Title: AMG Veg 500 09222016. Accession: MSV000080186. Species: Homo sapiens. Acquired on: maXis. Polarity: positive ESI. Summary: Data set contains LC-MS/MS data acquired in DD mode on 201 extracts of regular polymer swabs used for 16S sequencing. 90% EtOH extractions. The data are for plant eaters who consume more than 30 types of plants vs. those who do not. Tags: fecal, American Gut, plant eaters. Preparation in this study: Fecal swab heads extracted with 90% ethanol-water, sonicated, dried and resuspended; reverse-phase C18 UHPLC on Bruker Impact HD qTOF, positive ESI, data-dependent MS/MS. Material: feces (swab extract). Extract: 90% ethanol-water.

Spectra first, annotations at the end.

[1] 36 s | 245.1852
86.0964	100	C5H12N+
87.1016	8
124.0360	5
130.0645	5	C9H8N+
132.0998	14
181.1192	5
228.0981	5
235.9710	4
239.0771	5
245.1854	16	precursor
[2] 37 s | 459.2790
87.0440	5	C4H7O2+
89.0595	98	C4H9O2+
107.0697	6	C4H11O3+
131.0699	4	C6H11O3+
133.0854	100	C6H13O3+
134.0890	5
177.1117	42	C8H17O4+
221.1379	7	C10H21O5+
459.2772	14	precursor
[3] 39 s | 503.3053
87.0442	7	C4H7O2+
89.0592	63	C4H9O2+
90.0648	5
131.0696	6	C6H11O3+
133.0854	100	C6H13O3+
134.0878	7
177.1122	34	C8H17O4+
221.1384	10	C10H21O5+
459.2854	10
503.3063	15	precursor
[4] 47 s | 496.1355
78.0342	11	C5H4N+
80.0490	3	C5H6N+
81.0332	4	C5H5O+
106.0280	32	C6H4NO+
124.0395	73	C6H6NO2+
125.0425	3
187.1064	3
373.0997	28
374.1023	6
496.1365	100	precursor
[5] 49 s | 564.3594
89.0595	71	C4H9O2+
133.0852	100	C6H13O3+
134.0893	12
177.1107	57
221.1381	15	C10H21O5+
265.1625	14
547.3299	83	C24H51O13+
548.3344	25
561.2465	21
564.3559	47	precursor

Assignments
1 (245.1852): Ion C12H25N2O3+, likely [M+H]+ of C12H24N2O3; structure open. Likely class: Carboxylic acids and derivatives.
Possible structures for C12H24N2O3 [M+H]+ (probability): Leucylleucine, CC(C)CC(N)C(=O)NC(CC(C)C)C(=O)O 0.26 | 2-[[(2S)-2-amino-4-methylpentanoyl]amino]hexanoic acid, CCCCC(NC(=O)C(N)CC(C)C)C(=O)O 0.07 | H-Leu-Ile-OH, CCC(C)C(NC(=O)C(N)CC(C)C)C(=O)O 0.07 | H-Ile-Leu-OH, CCC(C)C(N)C(=O)NC(CC(C)C)C(=O)O 0.04 | none of these 0.56
2 (459.2790): Neutral formula C20H42O11 ([M+H]+); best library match decaethylene glycol, SMILES OCCOCCOCCOCCOCCOCCOCCOCCOCCOCCO. Compound class: Organic oxygen compounds / Organooxygen compounds.
3 (503.3053): Putatively undecaethylene glycol (C22H46O12, [M+H]+): OCCOCCOCCOCCOCCOCCOCCOCCOCCOCCOCCO. Compound class: Organooxygen compounds.
4 (496.1355): Ion C24H22N3O9+, likely [M+H]+ of C24H21N3O9; structure open. Confidence 0.92.
Possible structures for C24H21N3O9 [M+H]+ (probability): O=C(OC1C(O)C(O)C(O)C(OC(=O)c2cccnc2)C1OC(=O)c1cccnc1)c1cccnc1 0.17 | O=C(OC1C(O)C(O)C(OC(=O)c2cccnc2)C(OC(=O)c2cccnc2)C1O)c1cccnc1 0.17 | O=C(OCC1OC(OC(=O)c2cccnc2)C(O)C(OC(=O)c2cccnc2)C1O)c1cccnc1 0.16 | none of these 0.50
5 (564.3594): Best structure, with high confidence: dodecaethylene glycol, OCCOCCOCCOCCOCCOCCOCCOCCOCCOCCOCCOCCO (C24H50O13, [M+NH4]+).
Possible structures for C24H50O13 [M+NH4]+ (probability): dodecaethylene glycol, OCCOCCOCCOCCOCCOCCOCCOCCOCCOCCOCCOCCO 0.95 | none of these 0.05
